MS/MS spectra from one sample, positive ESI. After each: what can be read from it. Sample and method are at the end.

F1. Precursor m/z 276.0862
161.060:32 174.091:89[C11H12NO+] 187.075:42[C12H11O2+] 191.070:403[C11H11O3+] 198.055:34 202.086:56[C12H12NO2+] 203.070:33 205.086:52[C12H13O3+] 207.065:37 215.071:45[C13H11O3+] 217.049:61[C12H9O4+] 226.050:144[C13H8NO3+] 230.081:204[C13H12NO3+] 231.065:90[C13H11O4+] 232.096:228[C13H14NO3+] 233.080:400[C13H13O4+] 234.076:62[C12H12NO4+] 235.060:119[C12H11O5+] 258.076:999[C14H12NO4+] 259.059:73[C14H11O5+] 259.080:59 276.086:978[C14H14NO5+ precursor]
-> The ion is C14H14NO5+. RT = 3.2 min

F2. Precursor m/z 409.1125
57.034:44[C3H5O+] 69.034:256[C4H5O+] 85.028:345[C4H5O2+] 87.008:119[C3H3O3+] 97.028:387[C5H5O2+] 115.039:351[C5H7O3+] 191.070:742[C11H11O3+] 192.074:52 201.039:999[C8H9O6+] 202.043:48 219.050:385[C8H11O7+] 323.050:31 349.092:33 391.101:32 409.107:50
-> Ion C19H21O10+, likely [M+H]+ of C19H20O10; structure open. RT = 3.2 min

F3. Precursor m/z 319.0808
111.008:48[C5H3O3+] 125.060:34 127.039:148[C6H7O3+] 132.081:33 144.081:51 151.039:544[C8H7O3+] 153.018:63[C7H5O4+] 159.091:130 163.072:188 181.083:31 191.070:164[C11H11O3+] 193.049:99[C10H9O4+] 195.029:53[C9H7O5+] 195.099:79 217.049:35 225.109:87 259.060:999[C14H11O5+] 260.063:83 301.070:304[C16H13O6+] 301.153:55 319.080:30[C16H15O7+ precursor]
-> The ion is C16H15O7+. RT = 3.3 min

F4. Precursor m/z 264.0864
191.070:460[C11H11O3+] 217.086:38 219.065:999[C12H11O4+] 220.068:65 245.080:37 247.060:137[C13H11O5+] 264.088:67[C13H14NO5+ precursor]
-> Tentative composition C13H14NO5+. RT = 3.3 min

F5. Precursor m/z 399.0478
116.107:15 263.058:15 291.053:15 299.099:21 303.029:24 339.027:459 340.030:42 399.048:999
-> Unassigned. RT = 3.3 min

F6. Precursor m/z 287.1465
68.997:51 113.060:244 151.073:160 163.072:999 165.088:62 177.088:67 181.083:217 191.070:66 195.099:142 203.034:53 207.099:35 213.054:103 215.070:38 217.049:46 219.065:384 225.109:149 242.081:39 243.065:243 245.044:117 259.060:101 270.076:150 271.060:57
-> Unknown. RT = 3.3 min

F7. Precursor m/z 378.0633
246.058:150[C13H12NO2S+] 270.076:307[C15H12NO4+] 271.083:321[C15H13NO4+•] 272.038:50[C14H10NO3S+] 272.089:56 274.053:999[C14H12NO3S+] 275.058:140 288.087:36 292.063:137[C14H14NO4S+] 296.091:102[C17H14NO4+] 298.070:530[C16H12NO5+] 299.074:60 300.032:970[C15H10NO4S+] 301.035:95 318.042:928[C15H12NO5S+] 319.045:88 360.054:32 378.063:97[C17H16NO7S+ precursor]
-> Tentative composition C17H16NO7S+. RT = 3.3 min

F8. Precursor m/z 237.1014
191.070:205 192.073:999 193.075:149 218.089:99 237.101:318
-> Not annotated. RT = 3.4 min

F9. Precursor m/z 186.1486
55.054:64[C4H7+] 57.070:178[C4H9+] 67.054:489[C5H7+] 71.049:185[C4H7O+] 81.070:999[C6H9+] 82.073:60 83.085:58[C6H11+] 85.028:90[C4H5O2+] 85.065:352[C5H9O+] 91.054:115[C7H7+] 102.055:149[C4H8NO2+] 102.091:165[C5H12NO+] 107.085:70[C8H11+] 109.101:130[C8H13+] 123.117:395[C9H15+] 133.101:294[C10H13+] 144.057:103 144.081:72 151.112:193[C10H15O+] 159.080:258 169.122:135[C10H17O2+] 186.148:73[C10H20NO2+ precursor]
-> The ion is C10H20NO2+. RT = 3.5 min

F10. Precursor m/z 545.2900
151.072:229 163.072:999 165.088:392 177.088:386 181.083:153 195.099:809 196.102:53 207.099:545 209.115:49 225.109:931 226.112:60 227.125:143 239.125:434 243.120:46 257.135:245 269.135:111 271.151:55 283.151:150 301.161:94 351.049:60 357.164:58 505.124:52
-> Unassigned. RT = 3.6 min

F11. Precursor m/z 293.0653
147.080:19[C10H11O+] 161.060:24[C10H9O2+] 175.075:111[C11H11O2+] 177.091:56[C11H13O2+] 179.070:19[C10H11O3+] 187.075:21[C12H11O2+] 189.054:27[C11H9O3+] 190.062:24 203.070:363[C12H11O3+] 204.074:25 205.086:210[C12H13O3+] 207.065:209[C11H11O4+] 221.080:113[C12H13O4+] 231.065:296[C13H11O4+] 232.068:21 233.080:20 247.060:33[C13H11O5+] 249.075:191[C13H13O5+] 257.081:101 265.071:19[C13H13O6+] 275.092:24 293.065:999[C14H13O7+ precursor]
-> Tentative composition C14H13O7+. RT = 3.7 min

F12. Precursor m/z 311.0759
59.049:58[C3H7O+] 127.039:141[C6H7O3+] 128.042:80 139.039:55[C7H7O3+] 168.078:81 171.065:63[C8H11O4+] 172.068:75 175.075:101[C11H11O2+] 177.091:75[C11H13O2+] 203.070:296[C12H11O3+] 205.086:280[C12H13O3+] 207.065:201[C11H11O4+] 221.081:131[C12H13O4+] 231.065:324[C13H11O4+] 249.075:208[C13H13O5+] 265.070:324[C13H13O6+] 265.106:189 279.086:69 293.065:955[C14H13O7+] 293.211:91 294.069:81 311.076:999[C14H15O8+ precursor]
-> Ion C14H15O8+, likely [M+H]+ of C14H14O8; structure open. RT = 3.7 min

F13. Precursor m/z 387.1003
97.040:48[C4H5N2O+] 167.034:85[C8H7O4+] 195.029:100[C9H7O5+] 247.167:48 279.112:90[C17H15N2O2+] 294.099:295[C17H14N2O3+•] 295.107:999[C17H15N2O3+] 296.112:98 297.068:72[C16H13N2O2S+] 313.101:39 325.063:560[C17H13N2O3S+] 326.069:106 341.096:33 345.057:191 346.061:60 369.089:735[C19H17N2O4S+] 370.092:105 387.101:997[C19H19N2O5S+ precursor]
-> Best formula C19H18N2O5S as [M+H]+; not identified further. RT = 3.7 min

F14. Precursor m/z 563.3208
81.070:230[C6H9+] 85.028:173[C4H5O2+] 93.070:202[C7H9+] 95.085:422[C7H11+] 107.085:285[C8H11+] 109.101:272[C8H13+] 119.085:194[C9H11+] 121.101:238[C9H13+] 133.101:225[C10H13+] 135.117:166[C10H15+] 145.101:187[C11H13+] 147.117:165[C11H15+] 151.075:145[C9H11O2+] 157.101:133[C12H13+] 159.117:201[C12H15+] 161.132:167[C12H17+] 173.132:144[C13H17+] 199.148:136[C15H19+] 201.164:146[C15H21+] 365.247:360[C25H33O2+] 383.258:521[C25H35O3+] 401.268:999[C25H37O4+]
-> Ion C31H47O9+, likely [M+H]+ of C31H46O9; structure open. RT = 3.7 min

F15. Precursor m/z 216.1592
69.070:75[C5H9+] 81.070:34[C6H9+] 93.070:35[C7H9+] 95.085:35[C7H11+] 97.065:48[C6H9O+] 107.085:40[C8H11+] 135.117:208[C10H15+] 152.143:165[C10H18N+] 153.127:131[C10H17O+] 163.111:40[C11H15O+] 170.154:97[C10H20NO+] 180.138:38[C11H18NO+] 189.090:54 198.149:999[C11H20NO2+] 199.152:68
-> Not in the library, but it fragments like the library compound (CCCC(C)CC(CN)CC(=O)O) offset by +27.9949 = +CO. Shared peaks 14, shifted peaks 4. Formula C11H21NO3, [M+H]+. The scaffold is a hypothesis. RT = 3.8 min

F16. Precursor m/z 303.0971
240.065:63[C14H10NO3+] 258.076:450[C14H12NO4+] 259.079:36 276.086:999[C14H14NO5+] 277.090:98 285.087:480[C15H13N2O4+] 286.068:149 303.097:817[C15H15N2O5+ precursor]
-> Tentative composition C15H15N2O5+. RT = 3.9 min

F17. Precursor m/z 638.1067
197.059:345 211.075:462 212.083:599 283.005:148 301.015:185 312.007:197 316.002:203 329.010:355 330.018:360 347.020:298 478.088:151 481.073:149 504.065:216 507.050:370 522.075:205 525.062:207 540.086:232[C26H12F2N7O5+] 558.096:306 602.086:317[C27H14F2N7O8+] 620.096:819[C27H16F2N7O9+] 621.098:155 638.106:999[C27H18F2N7O10+ precursor]
-> Level 4: C27H17F2N7O10 | [M+H]+. RT = 3.9 min

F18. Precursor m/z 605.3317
81.070:124[C6H9+] 93.070:102[C7H9+] 95.085:198[C7H11+] 107.085:135[C8H11+] 109.028:104[C6H5O2+] 109.101:143[C8H13+] 119.085:107[C9H11+] 121.101:230[C9H13+] 127.039:105[C6H7O3+] 133.101:108[C10H13+] 135.116:108[C10H15+] 145.101:91[C11H13+] 147.117:107[C11H15+] 159.117:102[C12H15+] 187.060:112[C8H11O5+] 270.076:153 298.070:105 365.247:242[C25H33O2+] 383.257:422[C25H35O3+] 401.268:999[C25H37O4+] 402.271:104 488.096:104
-> Ion C33H49O10+, likely [M+H]+ of C33H48O10; structure open. RT = 4.0 min

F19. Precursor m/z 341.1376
107.049:24[C7H7O+] 154.122:71 171.149:49 189.054:32[C11H9O3+] 191.070:32[C11H11O3+] 203.070:542[C12H11O3+] 204.074:35 247.059:36[C13H11O5+] 247.096:74[C14H15O4+] 296.090:24 297.112:362[C18H17O4+] 298.115:41 323.131:23 324.086:29 341.138:999[C20H21O5+ precursor]
-> The ion is C20H21O5+. RT = 4.1 min

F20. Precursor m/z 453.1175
102.091:71 123.117:43 151.039:300[C8H7O3+] 161.059:71[C10H9O2+] 193.049:50[C10H9O4+] 193.138:41 201.054:160[C12H9O3+] 216.123:41 217.049:94[C12H9O4+] 225.054:48[C14H9O3+] 229.049:302[C13H9O4+] 245.044:100[C13H9O5+] 257.044:365[C14H9O5+] 269.044:79[C15H9O5+] 271.060:80[C15H11O5+] 275.055:40[C14H11O6+] 351.086:88[C20H15O6+] 375.086:42[C22H15O6+] 379.080:40 393.096:175[C22H17O7+] 421.091:999[C23H17O8+] 422.095:168
-> Ion C24H21O9+, likely [M+H]+ of C24H20O9; structure open. RT = 4.1 min

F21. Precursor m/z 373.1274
127.039:50[C6H7O3+] 191.070:804[C11H11O3+] 192.073:56 203.070:999[C12H11O3+] 204.073:70 235.096:48[C13H15O4+] 245.080:92[C14H13O4+] 247.096:74[C14H15O4+] 271.060:259[C15H11O5+] 272.063:30 315.086:31 329.101:971[C18H17O6+] 330.105:112 373.127:283[C20H21O7+ precursor]
-> Tentative composition C20H21O7+. RT = 4.1 min

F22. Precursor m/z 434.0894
58.065:288[C3H8N+] 160.075:252[C10H10NO+] 214.119:178 270.076:328[C15H12NO4+] 273.075:153[C15H13O5+] 282.076:552[C16H12NO4+] 289.071:302[C15H13O6+] 310.070:999[C17H12NO5+] 311.074:116 315.065:165 318.074:129 328.081:998[C17H14NO6+] 334.093:535[C16H16NO7+] 335.100:223[C16H17NO7+•] 364.081:551[C20H14NO6+] 370.073:401[C19H16NO5S+] 380.058:183[C20H14NO5S+] 382.091:319[C20H16NO7+] 398.068:611[C20H16NO6S+] 403.163:593 417.187:110 434.088:180[C20H20NO8S+ precursor]
-> Best formula C20H19NO8S as [M+H]+; not identified further. RT = 4.1 min

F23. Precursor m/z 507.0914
191.070:159[C11H11O3+] 217.049:32 273.039:44[C14H9O6+] 379.080:98[C21H15O7+] 397.091:32 403.080:33 423.070:83[C22H15O9+] 463.101:999[C25H19O9+] 464.104:177 489.080:72[C26H17O10+] 507.091:314[C26H19O11+ precursor]
-> Tentative composition C26H19O11+. RT = 4.2 min

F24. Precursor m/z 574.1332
177.088:267 207.099:306 217.049:240[C12H9O4+] 219.065:376[C12H11O4+] 235.060:245[C12H11O5+] 245.044:251[C13H9O5+] 247.060:357[C13H11O5+] 255.065:662[C15H11O4+] 256.096:260[C15H14NO3+] 272.091:491[C15H14NO4+] 282.076:518[C16H12NO4+] 283.151:247 284.091:415[C16H14NO4+] 310.071:406[C17H12NO5+] 312.086:714[C17H14NO5+] 324.086:295[C18H14NO5+] 328.081:771[C17H14NO6+] 484.138:248[C28H22NO7+] 512.133:999[C29H22NO8+] 528.128:726[C29H22NO9+] 556.123:732[C30H22NO10+] 574.133:617[C30H24NO11+ precursor]
-> Ion C30H24NO11+, likely [M+H]+ of C30H23NO11; structure open. RT = 4.2 min

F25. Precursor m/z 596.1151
122.071:36 304.058:58[C16H11NNaO4+] 306.076:118[C18H12NO4+] 328.057:192[C18H11NNaO4+] 333.060:433[C16H13O8+] 334.063:38 534.115:999[C29H21NNaO8+] 535.118:154 550.111:52[C29H21NNaO9+] 552.126:72[C29H23NNaO9+] 578.104:233[C30H21NNaO10+] 579.108:38 596.115:353[C30H23NNaO11+ precursor]
-> Ion C30H23NNaO11+, likely [M+Na]+ of C30H23NO11; structure open. RT = 4.4 min

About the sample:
Source: Alternaria
Mass spectrometer: Q Exactive
Method: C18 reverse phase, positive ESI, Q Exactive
Material: fungal culture extract
Time: 3 weeks
Extract: ethyl acetate
Title: Chemical and Genetic Fungal Diversity
Accession: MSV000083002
